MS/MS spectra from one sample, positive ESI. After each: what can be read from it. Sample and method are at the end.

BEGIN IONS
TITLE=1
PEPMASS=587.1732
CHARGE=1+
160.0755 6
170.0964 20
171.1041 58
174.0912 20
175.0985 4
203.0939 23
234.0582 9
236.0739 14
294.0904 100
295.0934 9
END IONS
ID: Ion formula C26H31N6O6S2+; adduct and structure open. Likely class: Naphthalenes. It comes off at 798 s.

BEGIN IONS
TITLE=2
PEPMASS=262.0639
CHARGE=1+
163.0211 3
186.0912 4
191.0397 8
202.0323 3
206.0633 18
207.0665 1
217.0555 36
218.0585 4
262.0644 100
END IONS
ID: Fragment formulas: 206.0633 C11H12NOS+, 202.0323 C11H8NOS+, 186.0912 C12H12NO+. Ion C12H12N3O2S+; neutral C12H11N3O2S, RDBE 9; structure open. It comes off at 569 s.

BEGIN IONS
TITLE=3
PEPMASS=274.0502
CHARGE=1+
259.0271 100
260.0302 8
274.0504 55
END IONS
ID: Likely formula C12H13NO3S ([M+Na]+, ion C12H13NNaO3S+). Likely class: Naphthalenes. Another ion of the same compound would help confirm this. It comes off at 261 s.

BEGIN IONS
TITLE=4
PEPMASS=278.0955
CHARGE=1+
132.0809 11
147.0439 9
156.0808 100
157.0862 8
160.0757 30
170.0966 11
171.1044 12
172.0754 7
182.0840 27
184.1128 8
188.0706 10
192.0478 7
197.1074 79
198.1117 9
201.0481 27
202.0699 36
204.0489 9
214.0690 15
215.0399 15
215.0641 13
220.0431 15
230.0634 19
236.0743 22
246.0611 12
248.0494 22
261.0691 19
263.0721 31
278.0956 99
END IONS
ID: Likely formula C13H15N3O2S ([M+H]+, ion C13H16N3O2S+). Likely class: Naphthalenes. It comes off at 907 s.

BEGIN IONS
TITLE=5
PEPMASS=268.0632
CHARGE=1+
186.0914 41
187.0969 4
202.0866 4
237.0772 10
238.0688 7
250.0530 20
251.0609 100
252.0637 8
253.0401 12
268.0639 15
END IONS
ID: Fragment formulas: 250.0530 C12H12NO3S+, 202.0866 C12H12NO2+, 186.0914 C12H12NO+. Likely formula C12H13NO4S ([M+H]+, ion C12H14NO4S+). Likely class: Naphthalenes. It comes off at 254 s.
Possible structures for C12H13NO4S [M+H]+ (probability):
  6-(dimethylamino)-4-hydroxynaphthalene-2-sulfonic acid, CN(C)c1ccc2cc(S(=O)(=O)O)cc(O)c2c1 (0.17)
  5-(dimethylamino)-1-hydroxynaphthalene-2-sulfonic acid, CN(C)c1cccc2c(O)c(S(=O)(=O)O)ccc12 (0.17)
  none of these (0.66)

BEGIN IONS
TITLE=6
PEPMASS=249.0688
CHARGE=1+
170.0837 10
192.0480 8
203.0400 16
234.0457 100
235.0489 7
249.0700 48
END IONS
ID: Likely formula C12H12N2O2S ([M+H]+, ion C12H13N2O2S+). It comes off at 577 s.

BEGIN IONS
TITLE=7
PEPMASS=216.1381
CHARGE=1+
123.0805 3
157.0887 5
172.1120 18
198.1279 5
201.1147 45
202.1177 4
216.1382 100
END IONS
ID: Likely formula C14H17NO ([M+H]+, ion C14H18NO+). It comes off at 508 s.

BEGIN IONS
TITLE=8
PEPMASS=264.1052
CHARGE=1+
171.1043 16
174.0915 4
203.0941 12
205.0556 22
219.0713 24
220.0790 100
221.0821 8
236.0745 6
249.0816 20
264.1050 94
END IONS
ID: Likely formula C14H17NO2S ([M+H]+, ion C14H18NO2S+). Likely class: Naphthalenes. It comes off at 42 s.

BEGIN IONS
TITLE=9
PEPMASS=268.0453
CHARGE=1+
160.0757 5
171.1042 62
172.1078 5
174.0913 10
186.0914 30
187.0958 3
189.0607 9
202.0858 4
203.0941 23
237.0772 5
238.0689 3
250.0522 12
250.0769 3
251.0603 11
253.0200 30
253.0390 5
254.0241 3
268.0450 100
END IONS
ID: Likely formula C12H13NO2S2 ([M+H]+, ion C12H14NO2S2+). Likely class: Naphthalenes. It comes off at 343 s.
Possible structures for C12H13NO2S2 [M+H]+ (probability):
  5-hydroxysulfonothioyl-N,N-dimethylnaphthalen-1-amine, CN(C)c1cccc2c(S(=O)(O)=S)cccc12 (0.26)
  none of these (0.74)

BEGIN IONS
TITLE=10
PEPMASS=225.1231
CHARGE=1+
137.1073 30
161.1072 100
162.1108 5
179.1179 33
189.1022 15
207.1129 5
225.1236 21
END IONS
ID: Likely formula C11H16N2O3 ([M+H]+, ion C11H17N2O3+). It comes off at 485 s.
Possible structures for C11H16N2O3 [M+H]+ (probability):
  Cc1nc(C)c(CC(C)(O)C(=O)O)nc1C (in silico) (0.10)
  CC(O)(Cc1n[nH]c2c1CCCC2)C(=O)O (0.03)
  none of these (0.87)

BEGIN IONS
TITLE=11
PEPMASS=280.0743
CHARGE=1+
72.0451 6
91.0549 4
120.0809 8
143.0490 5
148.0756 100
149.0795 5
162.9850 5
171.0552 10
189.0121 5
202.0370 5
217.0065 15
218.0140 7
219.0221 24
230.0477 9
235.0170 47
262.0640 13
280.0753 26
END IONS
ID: Likely formula C12H13N3O3S ([M+H]+, ion C12H14N3O3S+). It comes off at 517 s.

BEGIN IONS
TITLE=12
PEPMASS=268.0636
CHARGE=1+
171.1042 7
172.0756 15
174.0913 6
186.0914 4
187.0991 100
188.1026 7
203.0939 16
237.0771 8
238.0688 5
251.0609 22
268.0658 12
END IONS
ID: Fragment formulas: 186.0914 C12H12NO+, 172.0756 C11H10NO+. Likely formula C12H13NO4S ([M+H]+, ion C12H14NO4S+). Likely class: Naphthalenes. It comes off at 44 s.

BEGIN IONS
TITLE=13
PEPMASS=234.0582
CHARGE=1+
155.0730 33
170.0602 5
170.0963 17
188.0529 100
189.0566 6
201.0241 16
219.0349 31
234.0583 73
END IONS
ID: Likely formula C12H11NO2S ([M+H]+, ion C12H12NO2S+). It comes off at 891 s.
Possible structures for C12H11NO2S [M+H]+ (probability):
  Chuangxinmycin, CC1c2c[nH]c3cccc(c23)SC1C(=O)O (0.18)
  none of these (0.82)

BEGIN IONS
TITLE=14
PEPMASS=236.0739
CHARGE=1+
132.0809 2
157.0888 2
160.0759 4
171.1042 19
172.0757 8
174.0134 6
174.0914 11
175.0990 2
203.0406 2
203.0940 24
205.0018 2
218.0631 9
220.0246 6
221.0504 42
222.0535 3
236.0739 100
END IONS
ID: Assigned ions: 218.0631 C12H12NOS+, 172.0757 C11H10NO+, 160.0759 C10H10NO+, 132.0809 C9H10N+. Ion formula C12H14NO2S+; adduct and structure open. Likely class: Naphthalenes. Possibly formed in the source. It comes off at 42 s.

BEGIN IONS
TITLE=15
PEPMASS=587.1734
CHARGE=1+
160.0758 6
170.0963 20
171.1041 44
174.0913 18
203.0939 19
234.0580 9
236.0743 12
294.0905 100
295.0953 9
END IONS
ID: Ion formula C26H31N6O6S2+; adduct and structure open. Likely class: Naphthalenes. It comes off at 690 s.

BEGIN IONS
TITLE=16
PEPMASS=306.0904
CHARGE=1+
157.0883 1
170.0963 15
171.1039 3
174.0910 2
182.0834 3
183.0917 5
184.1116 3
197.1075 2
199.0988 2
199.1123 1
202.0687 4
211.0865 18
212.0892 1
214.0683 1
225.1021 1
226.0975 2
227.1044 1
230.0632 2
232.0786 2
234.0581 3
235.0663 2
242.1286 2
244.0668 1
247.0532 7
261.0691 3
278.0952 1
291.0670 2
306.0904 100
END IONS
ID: Likely formula C14H15N3O3S ([M+H]+, ion C14H16N3O3S+). It comes off at 946 s.

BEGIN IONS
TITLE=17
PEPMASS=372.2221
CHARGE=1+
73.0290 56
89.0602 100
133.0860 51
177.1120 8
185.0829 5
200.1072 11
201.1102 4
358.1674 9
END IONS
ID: Likely formula C15H30O9 ([M+NH4]+, ion C15H34NO9+). Likely class: Carboxylic acids and derivatives. It comes off at 454 s.
Possible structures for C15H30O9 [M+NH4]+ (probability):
  O=COCCOCCOCCOCCOCCOCCOCCO (in silico) (0.22)
  O=C(O)CCOCCOCCOCCOCCOCCOCCO (0.05)
  none of these (0.73)

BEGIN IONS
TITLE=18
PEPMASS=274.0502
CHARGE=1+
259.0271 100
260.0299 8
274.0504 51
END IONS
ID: Likely formula C12H13NO3S ([M+Na]+, ion C12H13NNaO3S+). Likely class: Naphthalenes. Another ion of the same compound would help confirm this. It comes off at 118 s.

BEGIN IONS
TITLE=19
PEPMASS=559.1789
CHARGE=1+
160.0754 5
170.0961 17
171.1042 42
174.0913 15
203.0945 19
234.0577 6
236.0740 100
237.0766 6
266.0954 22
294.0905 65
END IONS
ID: Unknown. It comes off at 817 s.

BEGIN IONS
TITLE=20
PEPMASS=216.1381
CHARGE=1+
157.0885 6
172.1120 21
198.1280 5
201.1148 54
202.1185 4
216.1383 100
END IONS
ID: Peaks explained: 198.1280 C14H16N+, 172.1120 C12H14N+. Likely formula C14H17NO ([M+H]+, ion C14H18NO+). It comes off at 476 s.

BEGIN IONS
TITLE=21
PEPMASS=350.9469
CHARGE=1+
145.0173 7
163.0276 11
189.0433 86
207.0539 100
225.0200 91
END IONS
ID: Unassigned. It comes off at 221 s.

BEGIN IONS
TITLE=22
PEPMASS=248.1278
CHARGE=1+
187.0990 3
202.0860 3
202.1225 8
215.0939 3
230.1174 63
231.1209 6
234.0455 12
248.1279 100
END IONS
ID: Best ion formula, uncertain: C14H18NO3+. It comes off at 473 s.

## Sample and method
Source given for the study: environmental samples
Method: carbonyl derivatization
Study: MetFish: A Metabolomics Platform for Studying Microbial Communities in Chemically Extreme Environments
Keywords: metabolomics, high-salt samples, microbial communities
